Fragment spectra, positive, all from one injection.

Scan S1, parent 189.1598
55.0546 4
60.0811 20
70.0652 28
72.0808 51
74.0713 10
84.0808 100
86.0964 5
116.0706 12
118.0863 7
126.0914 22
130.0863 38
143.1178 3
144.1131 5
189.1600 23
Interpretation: The ion is C9H21N2O2+. Likely class: Carboxylic acids and derivatives. It comes off at 19 s.
Peak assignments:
- 55.0546: C4H7+
- 60.0811: C3H10N+
- 70.0652: C4H8N+
- 72.0808: C4H10N+
- 84.0808: C5H10N+
- 86.0964: C5H12N+
- 116.0706: C5H10NO2+
- 118.0863: C5H12NO2+
- 126.0914: C7H12NO+
- 130.0863: C6H12NO2+
- 189.1600: precursor

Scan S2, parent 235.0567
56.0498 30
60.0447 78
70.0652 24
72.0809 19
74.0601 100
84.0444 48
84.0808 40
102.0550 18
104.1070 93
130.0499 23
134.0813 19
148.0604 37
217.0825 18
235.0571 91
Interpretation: The ion is C6H13KN4NaO2+. Another ion of the same compound would help confirm this. It comes off at 20 s.
Peak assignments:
- 56.0498: C3H6N+
- 60.0447: C2H6NO+
- 70.0652: C4H8N+
- 72.0809: C4H10N+
- 74.0601: C3H8NO+
- 84.0444: C4H6NO+
- 84.0808: C5H10N+
- 102.0550: C4H8NO2+
- 235.0571: precursor

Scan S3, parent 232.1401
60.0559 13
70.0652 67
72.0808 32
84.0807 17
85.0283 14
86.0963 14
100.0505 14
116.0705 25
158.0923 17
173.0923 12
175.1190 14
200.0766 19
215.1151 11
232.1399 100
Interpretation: C8H18N5O3+; most likely C8H17N5O3 as [M+H]+. No structure assigned. Likely class: Carboxylic acids and derivatives. It comes off at 21 s.
Peak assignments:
- 70.0652: C4H8N+
- 72.0808: C4H10N+
- 84.0807: C5H10N+
- 85.0283: C4H5O2+
- 86.0963: C5H12N+
- 100.0505: C3H6N3O+
- 116.0705: C5H10NO2+
- 158.0923: C6H12N3O2+
- 173.0923: C7H13N2O3+
- 175.1190: C6H15N4O2+
- 232.1399: precursor
Ranked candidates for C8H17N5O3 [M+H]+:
- Gly-Arg, N=C(N)NCCCC(NC(=O)CN)C(=O)O: 0.47
- Arginylglycine, N=C(N)NCCCC(N)C(=O)NCC(=O)O: 0.04
- other: 0.49

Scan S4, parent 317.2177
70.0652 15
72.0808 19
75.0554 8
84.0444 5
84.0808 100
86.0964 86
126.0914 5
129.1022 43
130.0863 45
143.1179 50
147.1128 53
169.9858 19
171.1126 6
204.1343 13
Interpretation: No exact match. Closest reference: isoleucylisoleucyllysine, CCC(C)C(N)C(=O)NC(C(=O)NC(CCCCN)C(=O)O)C(C)CC ([M+H]+ 373.2809), shifted by -56.0626 (-C4H8). That gives C14H28N4O4 ([M+H]+). Treat the relationship as a lead only. It comes off at 23 s.
Peak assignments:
- 70.0652: C4H8N+
- 72.0808: C4H10N+
- 84.0444: C4H6NO+
- 84.0808: C5H10N+
- 86.0964: C5H12N+
- 129.1022: C6H13N2O+
- 130.0863: C6H12NO2+
- 143.1179: C7H15N2O+
- 147.1128: C6H15N2O2+
- 171.1126: C8H15N2O2+
- 204.1343: C8H18N3O3+

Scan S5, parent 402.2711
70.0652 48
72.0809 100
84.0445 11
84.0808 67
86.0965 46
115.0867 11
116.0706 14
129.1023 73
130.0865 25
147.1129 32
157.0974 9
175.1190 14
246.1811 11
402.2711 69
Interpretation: C18H36N5O5+; most likely C18H35N5O5 as [M+H]+. No structure assigned. It comes off at 32 s.
Peak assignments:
- 70.0652: C4H8N+
- 72.0809: C4H10N+
- 84.0445: C4H6NO+
- 84.0808: C5H10N+
- 86.0965: C5H12N+
- 115.0867: C5H11N2O+
- 116.0706: C5H10NO2+
- 129.1023: C6H13N2O+
- 130.0865: C6H12NO2+
- 147.1129: C6H15N2O2+
- 157.0974: C7H13N2O2+
- 175.1190: C6H15N4O2+
- 246.1811: C11H24N3O3+
- 402.2711: precursor

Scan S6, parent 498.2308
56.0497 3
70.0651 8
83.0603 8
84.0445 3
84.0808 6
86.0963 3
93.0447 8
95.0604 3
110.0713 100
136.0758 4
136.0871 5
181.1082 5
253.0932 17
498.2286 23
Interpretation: The ion is C20H32N7O8+. Likely class: Polypeptides. It comes off at 43 s.
Peak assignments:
- 70.0651: C4H8N+
- 83.0603: C4H7N2+
- 84.0808: C5H10N+
- 93.0447: C5H5N2+
- 110.0713: C5H8N3+
- 136.0871: C7H10N3+
- 181.1082: C8H13N4O+
- 253.0932: C10H13N4O4+
- 498.2286: precursor

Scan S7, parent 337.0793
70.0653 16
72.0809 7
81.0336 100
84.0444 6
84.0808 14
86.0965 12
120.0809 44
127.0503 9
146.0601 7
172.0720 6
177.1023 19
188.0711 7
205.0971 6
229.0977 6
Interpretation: C11H18N2O8P+; most likely C11H17N2O8P as [M+H]+. No structure assigned. It comes off at 74 s.
Peak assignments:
- 70.0653: C4H8N+
- 72.0809: C4H10N+
- 81.0336: C5H5O+
- 84.0444: C4H6NO+
- 84.0808: C5H10N+
- 86.0965: C5H12N+
- 120.0809: C8H10N+
- 127.0503: C5H7N2O2+
- 146.0601: C9H8NO+
- 177.1023: C10H13N2O+
Ranked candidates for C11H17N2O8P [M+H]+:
- COP(=O)(O)OC1CC(n2cc(C)c(=O)[nH]c2=O)OC1CO: 0.51
- Cc1cn(C2CC(O)C(C)(OCP(=O)(O)O)O2)c(=O)[nH]c1=O: 0.06
- COP(=O)(O)OCC1OC(n2cc(C)c(=O)[nH]c2=O)CC1O: 0.05
- other: 0.38

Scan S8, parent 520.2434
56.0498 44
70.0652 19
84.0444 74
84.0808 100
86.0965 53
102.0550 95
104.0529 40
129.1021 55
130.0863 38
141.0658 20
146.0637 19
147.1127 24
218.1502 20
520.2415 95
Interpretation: C21H38N5O8S+; most likely C21H37N5O8S as [M+H]+. No structure assigned. Likely class: Polypeptides. It comes off at 115 s.
Peak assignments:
- 56.0498: C3H6N+
- 70.0652: C4H8N+
- 84.0444: C4H6NO+
- 84.0808: C5H10N+
- 86.0965: C5H12N+
- 102.0550: C4H8NO2+
- 104.0529: C4H10NS+
- 129.1021: C6H13N2O+
- 130.0863: C6H12NO2+
- 141.0658: C6H9N2O2+
- 146.0637: C6H12NOS+
- 147.1127: C6H15N2O2+
- 218.1502: C9H20N3O3+
- 520.2415: precursor
Ranked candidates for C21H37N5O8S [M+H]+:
- CSCCC(NC(C)=O)C(=O)NC(CCC(=O)O)C(=O)NC(C)C(=O)NC(CCCCN)C(=O)O (in silico): 0.22
- other: 0.78

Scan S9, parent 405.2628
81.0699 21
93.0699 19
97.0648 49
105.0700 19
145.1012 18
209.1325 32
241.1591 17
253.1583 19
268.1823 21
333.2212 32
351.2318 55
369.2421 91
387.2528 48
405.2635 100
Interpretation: C24H37O5+; most likely C24H36O5 as [M+H]+. No structure assigned. Likely class: Steroids and steroid derivatives. It comes off at 157 s.
Peak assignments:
- 81.0699: C6H9+
- 93.0699: C7H9+
- 97.0648: C6H9O+
- 105.0700: C8H9+
- 145.1012: C11H13+
- 209.1325: C16H17+
- 241.1591: C17H21O+
- 268.1823: C19H24O+•
- 333.2212: C24H29O+
- 351.2318: C24H31O2+
- 369.2421: C24H33O3+
- 387.2528: C24H35O4+
- 405.2635: precursor
Ranked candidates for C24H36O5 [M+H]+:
- 12alpha-hydroxy-3,7-diketocholanic acid, CC(CCC(=O)O)C1CCC2C3C(=O)CC4CC(=O)CCC4(C)C3CC(O)C12C: 0.15
- 3alpha,12alpha-Dihydroxy-6-oxo-5beta-chol-7-en-24-oic Acid, CC(CCC(=O)O)C1CCC2C3=CC(=O)C4CC(O)CCC4(C)C3CC(O)C21C: 0.09
- 6,7-diketolithocholic acid, CC(CCC(=O)O)C1CCC2C3C(=O)C(=O)C4CC(O)CCC4(C)C3CCC12C: 0.04
- 3alpha-Hydroxy-1,7-dioxo-5beta-cholan-24-oic Acid, CC(CCC(=O)O)C1CCC2C3C(=O)CC4CC(O)CC(=O)C4(C)C3CCC12C: 0.04
- 2beta,3beta-Dihydroxy-6-oxo-5alpha-chol-7-en-24-oic acid, CC(CCC(=O)O)C1CCC2C3=CC(=O)C4CC(O)C(O)CC4(C)C3CCC21C: 0.03
- other: 0.65

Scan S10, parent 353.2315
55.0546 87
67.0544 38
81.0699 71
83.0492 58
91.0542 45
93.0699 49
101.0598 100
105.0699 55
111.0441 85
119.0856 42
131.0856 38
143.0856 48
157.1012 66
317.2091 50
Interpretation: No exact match. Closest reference: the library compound, CCC=CCC(O)C=CC1C(O)CC2OC(=CCCCC(=O)O)CC21 ([M+H]+ 351.2166), shifted by +2.0157 (+H2). That gives C20H32O5 ([M+H]+). Treat the relationship as a lead only. It comes off at 160 s.
Peak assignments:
- 55.0546: C4H7+
- 67.0544: C5H7+
- 81.0699: C6H9+
- 83.0492: C5H7O+
- 91.0542: C7H7+
- 93.0699: C7H9+
- 101.0598: C5H9O2+
- 105.0699: C8H9+
- 111.0441: C6H7O2+
- 119.0856: C9H11+
- 131.0856: C10H11+
- 143.0856: C11H11+
- 157.1012: C12H13+

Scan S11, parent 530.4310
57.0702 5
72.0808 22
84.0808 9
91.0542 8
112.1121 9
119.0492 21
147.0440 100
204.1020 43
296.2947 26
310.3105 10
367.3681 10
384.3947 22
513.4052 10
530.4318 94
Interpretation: C32H56N3O3+; most likely C32H55N3O3 as [M+H]+. No structure assigned. It comes off at 173 s.
Peak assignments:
- 57.0702: C4H9+
- 72.0808: C4H10N+
- 84.0808: C5H10N+
- 91.0542: C7H7+
- 112.1121: C7H14N+
- 119.0492: C8H7O+
- 147.0440: C9H7O2+
- 204.1020: C12H14NO2+
- 296.2947: C19H38NO+
- 310.3105: C20H40NO+
- 367.3681: C23H47N2O+
- 384.3947: C23H50N3O+
- 513.4052: C32H53N2O3+
- 530.4318: precursor
Ranked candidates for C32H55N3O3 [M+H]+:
- CCCCCCCCCCCCCCCC(=O)NCCCCN(CCCN)C(=O)C=Cc1ccc(O)cc1 (in silico): 0.12
- other: 0.88

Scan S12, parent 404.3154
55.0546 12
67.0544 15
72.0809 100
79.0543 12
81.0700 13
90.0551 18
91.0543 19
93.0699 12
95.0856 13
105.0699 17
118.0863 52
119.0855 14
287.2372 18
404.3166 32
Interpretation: C25H42NO3+; most likely C25H41NO3 as [M+H]+. No structure assigned. Likely class: Carboxylic acids and derivatives. It comes off at 194 s.
Peak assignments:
- 55.0546: C4H7+
- 67.0544: C5H7+
- 72.0809: C4H10N+
- 79.0543: C6H7+
- 81.0700: C6H9+
- 90.0551: C3H8NO2+
- 91.0543: C7H7+
- 93.0699: C7H9+
- 95.0856: C7H11+
- 105.0699: C8H9+
- 118.0863: C5H12NO2+
- 119.0855: C9H11+
- 287.2372: C20H31O+
- 404.3166: precursor

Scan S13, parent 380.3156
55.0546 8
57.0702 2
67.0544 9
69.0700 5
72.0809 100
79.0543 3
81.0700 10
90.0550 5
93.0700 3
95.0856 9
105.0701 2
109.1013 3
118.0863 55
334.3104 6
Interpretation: C23H42NO3+; most likely C23H41NO3 as [M+H]+. No structure assigned. Likely class: Carboxylic acids and derivatives. It comes off at 194 s.
Peak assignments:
- 55.0546: C4H7+
- 67.0544: C5H7+
- 69.0700: C5H9+
- 72.0809: C4H10N+
- 81.0700: C6H9+
- 90.0550: C3H8NO2+
- 95.0856: C7H11+
- 118.0863: C5H12NO2+
- 334.3104: C22H40NO+

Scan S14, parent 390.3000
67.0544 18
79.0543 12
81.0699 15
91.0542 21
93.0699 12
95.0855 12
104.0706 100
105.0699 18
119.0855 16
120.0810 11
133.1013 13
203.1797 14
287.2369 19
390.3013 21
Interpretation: C24H40NO3+; most likely C24H39NO3 as [M+H]+. No structure assigned. Likely class: Carboxylic acids and derivatives. It comes off at 197 s.
Peak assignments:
- 67.0544: C5H7+
- 79.0543: C6H7+
- 81.0699: C6H9+
- 91.0542: C7H7+
- 93.0699: C7H9+
- 95.0855: C7H11+
- 104.0706: C4H10NO2+
- 105.0699: C8H9+
- 119.0855: C9H11+
- 120.0810: C8H10N+
- 133.1013: C10H13+
- 203.1797: C15H23+
- 287.2369: C20H31O+
- 390.3013: precursor

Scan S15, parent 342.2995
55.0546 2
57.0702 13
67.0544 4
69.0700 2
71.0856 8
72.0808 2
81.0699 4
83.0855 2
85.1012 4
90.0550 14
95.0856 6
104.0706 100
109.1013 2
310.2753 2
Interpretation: C20H40NO3+; most likely C20H39NO3 as [M+H]+. No structure assigned. Likely class: Carboxylic acids and derivatives. It comes off at 199 s.
Peak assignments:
- 57.0702: C4H9+
- 71.0856: C5H11+
- 81.0699: C6H9+
- 90.0550: C3H8NO2+
- 95.0856: C7H11+
- 104.0706: C4H10NO2+

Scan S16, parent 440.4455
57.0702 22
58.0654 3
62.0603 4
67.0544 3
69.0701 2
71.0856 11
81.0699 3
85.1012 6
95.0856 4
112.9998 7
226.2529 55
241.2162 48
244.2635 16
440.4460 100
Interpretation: C28H58NO2+; most likely C28H57NO2 as [M+H]+. No structure assigned. Likely class: Fatty Acyls. It comes off at 205 s.
Peak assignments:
- 57.0702: C4H9+
- 58.0654: C3H8N+
- 62.0603: C2H8NO+
- 67.0544: C5H7+
- 69.0701: C5H9+
- 71.0856: C5H11+
- 81.0699: C6H9+
- 85.1012: C6H13+
- 95.0856: C7H11+
- 226.2529: C15H32N+
- 241.2162: C15H29O2+
- 244.2635: C15H34NO+
- 440.4460: precursor

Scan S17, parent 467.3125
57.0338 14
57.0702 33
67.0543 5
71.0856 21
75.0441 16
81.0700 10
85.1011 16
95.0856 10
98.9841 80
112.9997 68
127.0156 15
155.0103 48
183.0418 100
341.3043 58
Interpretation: C23H48O7P+; most likely C23H47O7P as [M+H]+. No structure assigned. It comes off at 320 s.
Peak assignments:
- 57.0338: C3H5O+
- 57.0702: C4H9+
- 67.0543: C5H7+
- 71.0856: C5H11+
- 75.0441: C3H7O2+
- 81.0700: C6H9+
- 85.1011: C6H13+
- 95.0856: C7H11+
- 98.9841: H4O4P+
- 112.9997: CH6O4P+
- 127.0156: C2H8O4P+
- 155.0103: C3H8O5P+
- 183.0418: C5H12O5P+
- 341.3043: C21H41O3+
Ranked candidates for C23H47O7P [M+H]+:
- CCCCCCCCCCCCCCCCCC(=O)OCC(O)COP(=O)(O)OCC (in silico): 0.14
- CCCCCCCCCCCCCCCCCC(=O)OCC(O)COP(=O)(OC)OC (in silico): 0.08
- other: 0.78

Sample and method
Organism or sample type: Mus musculus
MS platform: Q Exactive
Study design: Small intestine tissue and luminal contents from mice infected with Trypanosoma cruzi (Chagas disease) or uninfected were profiled by untargeted LC-MS/MS. Samples were collected at 12 and 89 days post infection along intestinal positions.
Preparation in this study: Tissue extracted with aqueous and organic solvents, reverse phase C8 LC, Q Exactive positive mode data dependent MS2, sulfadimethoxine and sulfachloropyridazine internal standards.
This injection: treatment: Trypanosoma cruzi infection; material: small intestine tissue; time: 89 days post infection; distance from anus: 25 cm; setting: jejunum; method: C8 reverse phase, positive mode, Q Exactive ddMS2; health: Chagas disease
Title: Mice GIMap Small-Intestine Positive
Accession: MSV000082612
